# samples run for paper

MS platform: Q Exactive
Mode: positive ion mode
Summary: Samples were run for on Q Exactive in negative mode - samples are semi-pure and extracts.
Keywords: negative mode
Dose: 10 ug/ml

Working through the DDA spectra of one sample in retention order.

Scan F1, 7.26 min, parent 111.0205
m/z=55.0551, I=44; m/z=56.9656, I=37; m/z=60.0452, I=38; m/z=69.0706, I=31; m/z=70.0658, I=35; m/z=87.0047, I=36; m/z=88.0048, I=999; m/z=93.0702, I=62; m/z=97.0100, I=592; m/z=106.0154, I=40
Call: No annotation.

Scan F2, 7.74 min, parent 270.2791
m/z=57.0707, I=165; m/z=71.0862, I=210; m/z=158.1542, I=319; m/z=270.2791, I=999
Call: Likely formula C17H35NO ([M+H]+, ion C17H36NO+).
Ranked candidates for C17H35NO [M+H]+: N,N-bis(2-ethylhexyl)formamide, CCCCC(CC)CN(C=O)CC(CC)CCCC (28%); N,N-dioctylformamide, CCCCCCCCN(C=O)CCCCCCCC (6%); N-octylnonanamide, CCCCCCCCNC(=O)CCCCCCCC (4%); other (62%)
Annotated peaks: 270.2791 C17H36NO+ (precursor); 158.1542 C9H20NO+; 71.0862 C5H11+; 57.0707 C4H9+

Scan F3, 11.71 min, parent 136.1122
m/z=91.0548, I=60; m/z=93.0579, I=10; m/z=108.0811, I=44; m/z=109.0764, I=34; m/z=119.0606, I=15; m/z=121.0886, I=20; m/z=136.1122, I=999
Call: The ion is C9H14N+.
Annotated peaks: 136.1122 C9H14N+ (precursor); 121.0886 C8H11N+•; 108.0811 C7H10N+; 91.0548 C7H7+

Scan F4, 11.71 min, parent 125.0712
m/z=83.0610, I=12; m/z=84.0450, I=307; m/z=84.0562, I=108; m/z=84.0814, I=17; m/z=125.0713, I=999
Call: The ion is C6H9N2O+.
Annotated peaks: 125.0713 C6H9N2O+ (precursor); 84.0450 C4H6NO+

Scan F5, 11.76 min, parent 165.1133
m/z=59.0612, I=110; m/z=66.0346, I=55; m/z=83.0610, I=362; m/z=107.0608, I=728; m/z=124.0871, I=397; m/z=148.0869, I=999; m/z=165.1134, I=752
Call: The ion is C8H13N4+.
Annotated peaks: 165.1134 C8H13N4+ (precursor); 148.0869 C8H10N3+; 124.0871 C6H10N3+; 107.0608 C6H7N2+; 83.0610 C4H7N2+; 66.0346 C4H4N+; 59.0612 C2H7N2+
